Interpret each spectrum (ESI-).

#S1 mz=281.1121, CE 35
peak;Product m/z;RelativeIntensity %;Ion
1;281.1105;100.0;C11H18N2NaO5- (precursor)
2;263.1001;27.9;C11H16N2NaO4- (H2O lost)
3;150.0164;17.1;C5H5NNaO3-
4;237.1209;16.7;C10H18N2NaO3- (CO2 lost)
5;128.0345;11.7;C5H6NO3-
6;100.0397;10.9;C4H6NO2-
7;235.1055;5.1;C10H16N2NaO3- (CH2O2 lost)
8;152.0318;4.6;C5H7NNaO3-
9;142.0475;4.6;C4H9NNaO3-
10;130.0865;3.9;C6H12NO2-
11;140.0318;3.5;C4H7NNaO3-
12;72.0084;2.6;C2H2NO2-
13;167.0430;2.0;C5H8N2NaO3-
14;208.0943;1.9;C9H15NNaO3- (C2H3NO2 lost)
Interpretation: Composition C11H18N2NaO5-; not identified further. Likely class: Carboxylic acids and derivatives. This ion alone may not settle the call. Estimated probability 0.98. RT = 6.1 min

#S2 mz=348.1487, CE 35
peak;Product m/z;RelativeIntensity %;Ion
1;348.1466;100.0;C18H23ClN3O2- (precursor)
2;177.0215;48.4;C9H6ClN2-
3;304.1575;38.0;C17H23ClN3- (CO2 lost)
4;102.0553;29.5;C4H8NO2-
5;78.9584;14.5;CClO2-
6;148.8083;7.7;
7;290.1415;6.1;C16H21ClN3- (C2H2O2 lost)
8;148.8166;5.7;
9;96.9692;5.0;
10;227.0330;4.5;
11;51.0002;4.0;CH4Cl-
12;280.1580;3.9;
13;253.7195;3.8;
14;127.1470;3.7;
Interpretation: C18H23ClN3O2-; most likely C18H24ClN3O2 as [M-H]-. No structure assigned. Likely class: Quinolines and derivatives. Estimated probability 0.93. RT = 6.4 min.
Structure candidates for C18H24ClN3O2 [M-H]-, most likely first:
- 0.18 CCN(CCCC(C)Nc1ccnc2cc(Cl)ccc12)CC(=O)O (in silico)
- 0.82 not listed

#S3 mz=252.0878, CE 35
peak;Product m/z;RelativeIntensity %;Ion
1;252.0866;100.0;C12H14NO5- (precursor)
2;88.0398;83.4;C3H6NO2-
3;99.9250;33.9;
4;119.0493;28.6;C8H7O-
5;146.0452;23.4;C5H8NO4-
6;208.0967;22.8;C11H14NO3- (CO2 lost)
7;166.9975;20.8;
8;197.9240;18.4;
9;122.8352;16.8;
10;225.1258;16.2;
11;95.0133;15.5;C5H3O2-
12;80.8678;14.9;
13;231.9118;14.6;
Interpretation: C12H14NO5-; most likely C12H15NO5 as [M-H]-. No structure assigned. Estimated probability 0.94. RT = 6.6 min.
Structure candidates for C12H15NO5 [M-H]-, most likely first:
- 0.13 COCC(=O)NC(Cc1ccc(O)cc1)C(=O)O
- 0.10 N-Lactoyl-tyrosine (N-Lac-Tyr), CC(O)C(=O)NC(Cc1ccc(O)cc1)C(=O)O
- 0.77 not listed

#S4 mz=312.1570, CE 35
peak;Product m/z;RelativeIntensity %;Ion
1;88.0398;100.0;C3H6NO2-
2;223.1077;61.1;C11H15N2O3- (C3H7NO2 lost)
3;312.1550;58.2;C14H22N3O5- (precursor)
4;180.1020;22.6;C10H14NO2-
5;127.0505;8.4;C5H7N2O2-
6;155.0817;8.4;C7H11N2O2-
7;268.1656;6.5;C13H22N3O3- (CO2 lost)
8;179.1176;5.3;C10H15N2O-
9;136.1123;5.2;C9H14N-
10;157.1340;4.5;C8H17N2O-
11;82.0293;3.5;
12;222.1237;2.8;
13;167.1180;2.8;
14;112.0398;2.7;
Interpretation: Composition C14H22N3O5-; not identified further. Estimated probability 0.99. RT = 6.8 min

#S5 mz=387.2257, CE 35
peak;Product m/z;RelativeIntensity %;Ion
1;343.1969;100.0;C15H27N4O5- (C2H4O lost)
2;116.0709;44.7;C5H10NO2-
3;387.2231;28.4;C17H31N4O6- (precursor)
4;185.1649;16.1;C10H21N2O-
5;242.1862;15.9;C12H24N3O2-
6;73.0400;15.0;C2H5N2O-
7;229.1541;12.6;C11H21N2O3-
8;152.0706;7.5;C8H10NO2-
9;136.8935;7.2;
10;130.0865;5.8;C6H12NO2-
11;196.0964;4.1;C10H14NO3-
12;76.9625;4.0;
13;334.8956;3.6;
14;195.0657;3.6;
Interpretation: C17H31N4O6-; most likely C17H32N4O6 as [M-H]-. No structure assigned. Likely class: Polypeptides. Estimated probability 0.98. RT = 6.8 min

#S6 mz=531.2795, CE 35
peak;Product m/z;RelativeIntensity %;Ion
1;531.2762;100.0;C22H39N6O9- (precursor)
2;501.2657;28.1;C21H37N6O8- (CH2O lost)
3;211.1190;22.3;C9H15N4O2-
4;229.1295;15.6;C9H17N4O3-
5;88.0399;9.4;C3H6NO2-
6;259.1400;7.2;C10H19N4O4-
7;471.2552;5.5;C20H35N6O7- (C2H4O2 lost)
8;201.1230;4.3;C9H17N2O3-
9;513.2639;3.9;C22H37N6O8- (H2O lost)
10;487.2504;3.8;C20H35N6O8- (C2H4O lost)
11;181.0972;3.3;C9H13N2O2-
12;241.1296;2.9;C10H17N4O3-
13;59.0302;2.7;
14;229.0934;2.6;C8H13N4O4-
Interpretation: Composition C22H39N6O9-; not identified further. Estimated probability 0.99. RT = 6.9 min

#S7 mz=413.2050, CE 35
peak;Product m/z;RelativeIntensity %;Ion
1;369.1761;100.0;C16H25N4O6- (C2H4O lost)
2;413.2021;65.5;C18H29N4O7- (precursor)
3;127.0506;32.4;C5H7N2O2-
4;145.0609;12.5;C5H9N2O3-
5;223.1078;10.0;C11H15N2O3-
6;240.1339;9.3;C11H18N3O3-
7;312.1544;8.9;C14H22N3O5-
8;250.1547;8.7;C13H20N3O2-
9;222.1236;8.6;C11H16N3O2-
10;325.1867;7.7;C15H25N4O4- (C3H4O3 lost)
11;74.0241;7.0;C2H4NO2-
12;214.1548;5.3;C10H20N3O2-
13;141.0660;5.1;C6H9N2O2-
14;180.1020;4.9;C10H14NO2-
Interpretation: C18H29N4O7-; most likely C18H30N4O7 as [M-H]-. No structure assigned. Likely class: Polypeptides. Estimated probability 0.93. RT = 7.0 min

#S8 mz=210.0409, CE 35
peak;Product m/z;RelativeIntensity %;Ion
1;124.0396;100.0;C6H6NO2- (C3H2O3 lost)
2;210.0397;37.7;C9H8NO5- (precursor)
3;192.0292;17.0;C9H6NO4- (H2O lost)
4;166.0500;12.1;C8H8NO3- (CO2 lost)
5;150.0188;11.6;C7H4NO3- (C2H4O2 lost)
6;168.0290;7.5;C7H6NO4- (C2H2O lost)
7;123.0317;7.1;
8;108.0208;6.9;
9;106.0291;5.0;C6H4NO-
10;107.0371;3.9;
11;89.9250;3.3;
12;89.9160;3.0;
13;79.0182;2.6;
14;127.0250;2.5;
Interpretation: Composition C9H8NO5-; not identified further. Likely class: Benzene and substituted derivatives. Estimated probability 1.00. RT = 7.2 min

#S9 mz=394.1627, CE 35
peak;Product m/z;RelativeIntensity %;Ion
1;320.1235;100.0;C15H18N3O5- (C3H6O2 lost)
2;350.1339;79.3;C16H20N3O6- (C2H4O lost)
3;115.0505;59.7;C4H7N2O2-
4;394.1598;50.8;C18H24N3O7- (precursor)
5;186.0549;41.1;C11H8NO2-
6;74.0242;24.0;C2H4NO2-
7;332.1232;17.7;C16H18N3O5- (C2H6O2 lost)
8;293.1129;16.8;C14H17N2O5-
9;73.0402;15.3;C2H5N2O-
10;216.0654;13.3;C12H10NO3-
11;245.0919;13.3;C13H13N2O3-
12;221.0919;12.5;C11H13N2O3-
13;160.0758;11.5;C10H10NO-
14;97.0402;9.6;C4H5N2O-
Interpretation: Composition C18H24N3O7-; not identified further. Likely class: Polypeptides. Estimated probability 1.00. RT = 7.2 min

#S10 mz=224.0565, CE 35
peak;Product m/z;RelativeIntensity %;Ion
1;123.0318;100.0;C6H5NO2-•
2;165.0422;36.9;C8H7NO3-•
3;180.0656;32.0;C9H10NO3- (CO2 lost)
4;138.0189;18.7;C6H4NO3- (C4H6O2 lost)
5;148.0394;14.1;C8H6NO2- (C2H4O3 lost)
6;122.0239;10.4;C6H4NO2-
7;150.0549;9.4;C8H8NO2- (C2H2O3 lost)
8;224.0552;8.4;C10H10NO5- (precursor)
9;177.9019;7.3;
10;107.0368;6.8;
11;161.9072;4.7;
12;194.0448;3.9;
13;110.0240;3.2;
14;138.0547;3.0;
Interpretation: C10H10NO5-; most likely C10H11NO5 as [M-H]-. No structure assigned. Likely class: Benzene and substituted derivatives. Estimated probability 0.99. RT = 7.2 min.
Structure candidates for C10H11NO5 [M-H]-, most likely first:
- 0.14 3-acetamido-4-hydroxy-5-methoxybenzoic acid, COc1cc(C(=O)O)cc(NC(C)=O)c1O
- 0.07 COc1c(O)cc(C(=O)O)cc1NC(C)=O (in silico)
- 0.03 COc1cc(O)c(C(=O)O)cc1NC(C)=O (in silico)
- 0.76 not listed

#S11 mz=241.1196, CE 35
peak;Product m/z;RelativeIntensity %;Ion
1;197.1285;100.0;C10H17N2O2- (CO2 lost)
2;241.1182;93.1;C11H17N2O4- (precursor)
3;82.0292;21.6;C4H4NO-
4;141.1025;18.3;C7H13N2O-
5;150.9146;11.7;
6;130.0866;9.5;C6H12NO2-
7;112.0397;8.4;C5H6NO2-
8;78.9584;7.4;
9;127.0505;5.6;C5H7N2O2-
10;96.9690;4.0;
11;84.0447;2.7;
12;194.9053;2.4;
13;169.1335;2.3;
14;120.9688;2.2;
Interpretation: C11H17N2O4-; most likely C11H18N2O4 as [M-H]-. No structure assigned. Likely class: Carboxylic acids and derivatives. Estimated probability 0.98. RT = 7.3 min.
Structure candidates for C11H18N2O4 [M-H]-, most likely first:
- 0.41 Pyroglutamylleucine, CC(C)CC(NC(=O)C1CCC(=O)N1)C(=O)O
- 0.28 PyroglutamylIsoleucine, CCC(C)C(NC(=O)C1CCC(=O)N1)C(=O)O
- 0.05 2-[(5-oxopyrrolidine-2-carbonyl)amino]hexanoic acid, CCCCC(NC(=O)C1CCC(=O)N1)C(=O)O
- 0.26 not listed

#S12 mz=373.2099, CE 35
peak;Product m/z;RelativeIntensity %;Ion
1;343.1972;100.0;C15H27N4O5- (CH2O lost)
2;130.0866;54.6;C6H12NO2-
3;373.2072;51.1;C16H29N4O6- (precursor)
4;242.1863;41.3;C12H24N3O2-
5;143.1180;30.0;C7H15N2O-
6;73.0401;18.9;C2H5N2O-
7;187.1077;10.7;C8H15N2O3-
8;299.2074;9.7;C14H27N4O3- (C2H2O3 lost)
9;212.1032;9.4;C9H14N3O3-
10;111.0193;8.5;C4H3N2O2-
11;155.0817;8.0;C7H11N2O2-
12;100.9329;7.6;
13;172.1080;5.8;C7H14N3O2-
14;129.1026;5.2;C6H13N2O-
Interpretation: C16H29N4O6-; most likely C16H30N4O6 as [M-H]-. No structure assigned. Estimated probability 0.91. RT = 7.3 min

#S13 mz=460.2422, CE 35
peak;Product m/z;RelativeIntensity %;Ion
1;460.2392;100.0;C19H34N5O8- (precursor)
2;430.2286;43.8;C18H32N5O7- (CH2O lost)
3;130.0614;17.6;C4H8N3O2-
4;130.0866;15.1;C6H12NO2-
5;242.1862;12.4;C12H24N3O2-
6;400.2184;11.7;C17H30N5O6- (C2H4O2 lost)
7;160.0718;8.9;C5H10N3O3-
8;299.2076;5.7;C14H27N4O3-
9;187.1078;5.6;C8H15N2O3-
10;412.2185;3.9;C18H30N5O6- (CH4O2 lost)
11;143.1181;3.6;C7H15N2O-
12;151.0867;3.6;C8H11N2O-
13;269.1242;3.5;C11H17N4O4-
14;142.0614;3.4;C5H8N3O2-
Interpretation: Composition C19H34N5O8-; not identified further. Likely class: Polypeptides. Estimated probability 0.99. RT = 7.3 min

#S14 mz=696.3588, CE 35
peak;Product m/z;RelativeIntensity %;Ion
1;128.0346;100.0;C5H6NO3-
2;696.3546;94.1;C31H50N7O11- (precursor)
3;241.1182;43.9;C11H17N2O4-
4;197.1286;23.4;C10H17N2O2-
5;153.0661;18.1;C7H9N2O2-
6;130.0867;8.6;C6H12NO2-
7;212.1392;7.6;C10H18N3O2-
8;367.1971;5.8;C17H27N4O5-
9;424.2180;5.5;
10;113.0713;3.9;
11;226.1552;3.8;
12;542.2813;3.6;
13;666.3461;3.6;
14;678.3431;3.4;
Interpretation: C31H50N7O11-; most likely C31H51N7O11 as [M-H]-. No structure assigned. Likely class: Polypeptides. Estimated probability 0.94. RT = 7.4 min

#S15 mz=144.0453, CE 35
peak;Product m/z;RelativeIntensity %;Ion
1;144.0446;100.0;C9H6NO- (precursor)
2;126.0340;2.5;
3;116.0497;2.3;C8H6N- (CO lost)
4;142.0288;0.8;
5;79.0826;0.7;
6;125.0076;0.6;
Interpretation: C9H6NO-; most likely C9H7NO as [M-H]-. No structure assigned. Likely class: Indoles and derivatives. Estimated probability 0.96. RT = 7.4 min

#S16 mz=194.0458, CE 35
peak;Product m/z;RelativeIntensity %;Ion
1;150.0552;100.0;C8H8NO2- (CO2 lost)
2;107.0370;84.9;C6H5NO-•
3;194.0449;29.2;C9H8NO4- (precursor)
4;108.0448;8.0;C6H6NO- (C3H2O3 lost)
Interpretation: Composition C9H8NO4-; not identified further. Likely class: Benzene and substituted derivatives. Estimated probability 1.00. RT = 7.5 min

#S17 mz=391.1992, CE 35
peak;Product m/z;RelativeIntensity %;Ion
1;391.1968;100.0;C19H27N4O5- (precursor)
2;164.0707;40.5;C9H10NO2-
3;186.1239;25.4;C8H16N3O2-
4;147.0441;13.0;C9H7O2-
5;225.1345;12.4;C10H17N4O2-
6;191.1178;11.2;C11H15N2O-
7;290.1857;9.9;C16H24N3O2-
8;347.2072;9.7;C18H27N4O3- (CO2 lost)
9;87.0556;7.6;C3H7N2O-
10;73.0401;4.8;C2H5N2O-
11;155.0815;4.7;C7H11N2O2-
12;168.1133;4.2;C8H14N3O-
13;152.0710;3.9;C8H10NO2-
14;243.1446;3.8;C10H19N4O3-
Interpretation: C19H27N4O5-; most likely C19H28N4O5 as [M-H]-. No structure assigned. Estimated probability 0.97. RT = 7.5 min.
Structure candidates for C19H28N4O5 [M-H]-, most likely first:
- 0.17 CC(NC(=O)C(NC(=O)CN)C(C)C)C(=O)NC(Cc1ccccc1)C(=O)O (in silico)
- 0.83 not listed

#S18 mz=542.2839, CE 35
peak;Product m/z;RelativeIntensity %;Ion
1;114.0553;100.0;C5H8NO2-
2;542.2803;92.4;C24H40N5O9- (precursor)
3;524.2700;92.1;C24H38N5O8- (H2O lost)
4;226.1186;64.6;C10H16N3O3-
5;96.0084;29.4;C4H2NO2-
6;129.1026;28.8;C6H13N2O-
7;394.1600;18.0;C18H24N3O7-
8;227.1386;13.7;C11H19N2O3-
9;364.1494;13.4;C17H22N3O6-
10;114.0189;12.7;C4H4NO3-
11;110.0240;8.6;C5H4NO2-
12;244.1289;7.7;C10H18N3O4-
13;320.1597;7.3;C16H22N3O4-
14;494.2572;7.0;C23H36N5O7- (CH4O2 lost)
Interpretation: C24H40N5O9-; most likely C24H41N5O9 as [M-H]-. No structure assigned. Likely class: Polypeptides. Estimated probability 0.99. RT = 7.6 min

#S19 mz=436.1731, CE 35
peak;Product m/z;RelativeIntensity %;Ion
1;260.0551;100.0;C13H10NO5-
2;418.1600;80.4;C20H24N3O7- (H2O lost)
3;157.0973;67.8;C7H13N2O2-
4;110.0240;64.5;C5H4NO2-
5;109.0162;28.5;C5H3NO2-•
6;115.0869;22.9;C5H11N2O-
7;96.0083;13.2;C4H2NO2-
8;163.0392;11.1;C9H7O3-
9;255.0966;9.6;C11H15N2O5-
10;119.0495;7.8;C8H7O-
11;436.1703;5.5;C20H26N3O8- (precursor)
12;180.0656;4.3;C9H10NO3-
13;216.0652;4.3;C12H10NO3-
14;148.8086;4.1;
Interpretation: C20H26N3O8-; most likely C20H27N3O8 as [M-H]-. No structure assigned. Likely class: Polypeptides. Estimated probability 1.00. RT = 7.7 min.
Structure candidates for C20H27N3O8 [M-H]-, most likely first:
- 0.22 CC(=O)NC(C(=O)NC(CC(=O)O)C(=O)NC(Cc1ccc(O)cc1)C(=O)O)C(C)C (in silico)
- 0.78 not listed

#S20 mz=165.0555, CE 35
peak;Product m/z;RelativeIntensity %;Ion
1;121.0287;100.0;C7H5O2- (C2H4O lost)
2;147.0442;92.0;C9H7O2- (H2O lost)
3;96.9594;74.4;
4;119.0494;38.8;C8H7O- (CH2O2 lost)
5;165.0547;37.2;C9H9O3- (precursor)
6;78.9584;27.3;
7;96.9688;19.9;
8;72.9925;18.2;C2HO3- (C7H8 lost)
9;136.9315;14.5;
10;108.9365;6.7;
11;101.0388;5.1;C8H5- (CH2O2 + H2O lost)
12;117.0333;2.4;
13;121.0654;2.3;
14;78.1055;2.2;
Interpretation: Composition C9H9O3-; not identified further. Likely class: Phenylpropanoic acids. Estimated probability 1.00. RT = 7.8 min

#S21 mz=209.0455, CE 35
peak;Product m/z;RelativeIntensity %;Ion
1;121.0286;100.0;C7H5O2- (C3H4O3 lost)
2;120.0207;24.4;C7H4O2-•
3;83.9469;13.4;
4;125.0661;12.7;
5;70.8975;12.7;
6;63.0228;10.7;C5H3-
Interpretation: Composition C10H9O5-; not identified further. Estimated probability 0.91. RT = 7.8 min

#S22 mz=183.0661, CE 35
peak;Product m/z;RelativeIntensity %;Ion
1;139.0756;100.0;C8H11O2- (CO2 lost)
2;183.0653;52.9;C9H11O4- (precursor)
3;94.9164;6.6;
Interpretation: C9H11O4-; most likely C9H12O4 as [M-H]-. No structure assigned. Estimated probability 0.98. RT = 7.9 min.
Structure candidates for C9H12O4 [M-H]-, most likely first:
- 0.21 bicyclo[2.2.1]heptane-2,3-dicarboxylic acid, O=C(O)C1C2CCC(C2)C1C(=O)O
- 0.03 1-methylcyclohex-4-ene-1,2-dicarboxylic acid, CC1(C(=O)O)CC=CCC1C(=O)O
- 0.76 not listed

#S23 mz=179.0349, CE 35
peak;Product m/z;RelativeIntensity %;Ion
1;135.0443;100.0;C8H7O2- (CO2 lost)
2;107.0496;13.5;C7H7O- (C2O3 lost)
3;90.9238;13.4;
4;148.8066;12.9;
5;148.8147;11.2;
6;90.9975;10.1;
7;148.8484;8.7;
8;164.2065;8.7;
9;150.9528;8.4;
10;169.8123;7.3;
Interpretation: C9H7O4-; most likely C9H8O4 as [M-H]-. No structure assigned. Estimated probability 0.96. RT = 7.9 min.
Structure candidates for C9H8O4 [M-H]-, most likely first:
- 0.15 Caffeic acid, O=C(O)C=Cc1ccc(O)c(O)c1
- 0.07 Phenylmalonic acid, O=C(O)C(C(=O)O)c1ccccc1
- 0.04 O=C(O)Cc1ccc2c(c1)OCO2
- 0.03 4-Hydroxyphenylpyruvate, O=C(O)C(=O)Cc1ccc(O)cc1
- 0.71 not listed

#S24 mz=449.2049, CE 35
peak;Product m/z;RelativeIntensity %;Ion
1;449.2023;100.0;C21H29N4O7- (precursor)
2;334.1757;52.4;C17H24N3O4-
3;333.1918;44.2;C17H25N4O3-
4;186.1238;43.0;C8H16N3O2-
5;115.0030;29.8;C4H3O4-
6;315.1813;28.5;C17H23N4O2-
7;132.0295;18.8;C4H6NO4-
8;88.0398;12.7;C3H6NO2-
9;405.2126;10.5;C20H29N4O5- (CO2 lost)
10;164.0708;8.4;C9H10NO2-
11;242.1175;7.4;C15H16NO2-
12;224.1268;6.3;C10H16N4O2-•
13;129.1026;6.1;C6H13N2O-
14;169.0973;5.2;C8H13N2O2-
Interpretation: C21H29N4O7-; most likely C21H30N4O7 as [M-H]-. No structure assigned. Likely class: Polypeptides. Estimated probability 0.99. RT = 7.9 min

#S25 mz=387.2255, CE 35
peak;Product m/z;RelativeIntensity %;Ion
1;357.2126;100.0;C16H29N4O5- (CH2O lost)
2;387.2233;59.3;C17H31N4O6- (precursor)
3;130.0867;48.3;C6H12NO2-
4;143.1180;31.3;C7H15N2O-
5;256.2022;29.8;C13H26N3O2-
6;73.0402;18.4;C2H5N2O-
7;169.0973;15.0;C8H13N2O2-
8;111.0191;14.5;C4H3N2O2-
9;187.1075;13.0;C8H15N2O3-
10;313.2232;9.2;C15H29N4O3- (C2H2O3 lost)
11;152.0706;7.9;C8H10NO2-
12;226.1187;7.7;C10H16N3O3-
13;136.8932;6.4;
14;186.1241;6.3;C8H16N3O2-
Interpretation: C17H31N4O6-; most likely C17H32N4O6 as [M-H]-. No structure assigned. Likely class: Polypeptides. Estimated probability 0.98. RT = 7.9 min

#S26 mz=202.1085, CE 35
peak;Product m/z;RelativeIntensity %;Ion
1;202.1074;100.0;C9H16NO4- (precursor)
2;130.0865;33.4;C6H12NO2- (C3H4O2 lost)
3;158.1177;22.4;C8H16NO2- (CO2 lost)
4;114.0917;5.7;C6H12NO- (C3H4O3 lost)
5;116.9275;5.4;
6;125.8724;5.1;
7;140.1072;3.8;C8H14NO- (CH2O3 lost)
8;156.1019;2.0;C8H14NO2- (CH2O2 lost)
9;52.0358;1.1;
10;73.9949;1.1;
11;130.0581;1.0;
12;127.0069;1.0;
13;71.0132;0.9;
Interpretation: Composition C9H16NO4-; not identified further. Likely class: Carboxylic acids and derivatives. Estimated probability 1.00. RT = 8.0 min

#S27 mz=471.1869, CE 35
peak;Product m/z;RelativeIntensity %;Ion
1;471.1841;100.0;C21H28N4NaO7- (precursor)
2;200.0709;61.2;C12H10NO2-
3;154.0113;35.7;C4H5NNaO4-
4;186.1234;20.4;C8H16N3O2-
5;355.1739;19.3;
6;130.0864;13.5;C6H12NO2-
7;356.1587;12.5;
8;156.0807;11.9;C11H10N-
9;208.1055;8.5;C8H15N3NaO2-
10;427.1938;8.3;C20H28N4NaO5- (CO2 lost)
11;239.1512;7.6;C14H20N2Na-
12;114.0555;6.9;C5H8NO2-
13;106.0682;6.9;
14;355.7000;6.7;
Interpretation: C21H28N4NaO7-; most likely C21H30N4O7 as [M+Na-2H]-. No structure assigned. Likely class: Polypeptides. This ion alone may not settle the call. Estimated probability 0.93. RT = 8.0 min

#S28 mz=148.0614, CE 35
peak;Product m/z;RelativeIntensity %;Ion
1;120.0658;100.0;C4H10NO3- (CO lost)
2;70.0292;64.5;C3H4NO- (C2H6O3 lost)
3;66.9172;14.9;
4;130.0501;14.5;C5H8NO3- (H2O lost)
5;125.1006;14.0;
6;71.9027;13.0;
Interpretation: Tentative composition C5H10NO4-. Estimated probability 0.78. RT = 8.0 min

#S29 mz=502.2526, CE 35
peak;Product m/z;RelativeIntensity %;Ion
1;502.2494;100.0;C21H36N5O9- (precursor)
2;484.2390;90.2;C21H34N5O8- (H2O lost)
3;437.2020;77.1;C20H29N4O7- (CH7NO2 lost)
4;467.2124;75.0;C21H31N4O8- (H2O + NH3 lost)
5;130.0866;40.9;C6H12NO2-
6;153.0297;35.2;C6H5N2O3-
7;442.2280;16.9;C19H32N5O7- (C2H4O2 lost)
8;169.0973;15.5;C8H13N2O2-
9;187.1078;15.0;C8H15N2O3-
10;393.2115;14.4;
11;172.0717;12.5;C6H10N3O3-
12;472.2382;10.5;C20H34N5O8- (CH2O lost)
13;254.1856;9.7;C13H24N3O2-
14;170.0559;9.2;C6H8N3O3-
Interpretation: Composition C21H36N5O9-; not identified further. Likely class: Polypeptides. Estimated probability 0.99. RT = 8.1 min

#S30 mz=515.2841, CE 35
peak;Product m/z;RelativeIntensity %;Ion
1;515.2811;100.0;C22H39N6O8- (precursor)
2;468.2442;40.5;C21H34N5O7- (CH5NO lost)
3;116.0709;31.4;C5H10NO2-
4;115.0505;28.2;C4H7N2O2-
5;485.2701;26.5;C21H37N6O7- (CH2O lost)
6;498.2541;18.9;C22H36N5O8- (NH3 lost)
7;442.2652;17.0;C20H36N5O6- (C2H3NO2 lost)
8;299.2435;9.7;C15H31N4O2-
9;325.1877;9.5;
10;497.2717;8.3;C22H37N6O7- (H2O lost)
11;209.1283;6.7;C11H17N2O2-
12;480.2438;6.7;C22H34N5O7- (H2O + NH3 lost)
13;130.0865;6.2;C6H12NO2-
14;477.2695;5.6;
Interpretation: C22H39N6O8-; most likely C22H40N6O8 as [M-H]-. No structure assigned. Likely class: Carboxylic acids and derivatives. Estimated probability 0.97. RT = 8.1 min

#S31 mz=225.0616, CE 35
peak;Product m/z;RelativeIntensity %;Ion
1;179.0549;100.0;C6H11O6- (CH2O2 lost)
2;161.0441;42.5;C6H9O5- (CH2O2 + H2O lost)
3;89.0237;42.3;C3H5O3-
4;207.8829;31.5;
5;212.7678;28.5;
6;209.1641;27.8;
7;85.8693;27.7;
8;190.8415;25.9;
9;212.7547;22.9;
Interpretation: Composition C7H13O8-; not identified further. Likely class: Organooxygen compounds. Estimated probability 1.00. RT = 8.2 min

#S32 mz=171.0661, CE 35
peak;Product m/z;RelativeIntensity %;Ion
1;127.0757;100.0;C7H11O2- (CO2 lost)
2;126.8803;45.2;
3;171.0654;18.0;C8H11O4- (precursor)
4;102.9559;4.4;
5;78.9583;2.4;
6;125.8721;2.2;
Interpretation: C8H11O4-; most likely C8H12O4 as [M-H]-. No structure assigned. Estimated probability 0.98. RT = 8.2 min.
Structure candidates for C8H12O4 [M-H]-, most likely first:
- 0.20 1,4-Cyclohexanedicarboxylic acid, O=C(O)C1CCC(C(=O)O)CC1
- 0.07 cyclohexane-1,1-dicarboxylic acid, O=C(O)C1(C(=O)O)CCCCC1
- 0.06 1,2-Cyclohexanedicarboxylic acid, O=C(O)C1CCCCC1C(=O)O
- 0.05 1,3-Cyclohexanedicarboxylic acid, O=C(O)C1CCCC(C(=O)O)C1
- 0.62 not listed

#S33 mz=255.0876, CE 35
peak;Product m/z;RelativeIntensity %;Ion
1;211.0965;100.0;C11H15O4- (CO2 lost)
2;102.9559;18.7;
3;255.0864;16.0;C12H15O6- (precursor)
4;167.1061;10.3;C10H15O2- (C2O4 lost)
5;153.0552;10.1;C8H9O3-
6;50.9310;7.4;
7;75.9807;6.6;
8;232.0674;6.4;
Interpretation: C12H15O6-; most likely C12H16O6 as [M-H]-. No structure assigned. Estimated probability 0.96. RT = 8.2 min

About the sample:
Source: Homo sapiens
Mass spectrometer: Thermo Fusion Tribrid Orbitrap
Treatment: before FMT-AID
Clinical group: ulcerative colitis
Material: colon biopsy
This injection: factor: Pre-FMT; chromatography: Reversed phase; ACQUITY UPLC CSH C18 (100 x 1 mm, 1.7 um); sample source: Biopsy
Project: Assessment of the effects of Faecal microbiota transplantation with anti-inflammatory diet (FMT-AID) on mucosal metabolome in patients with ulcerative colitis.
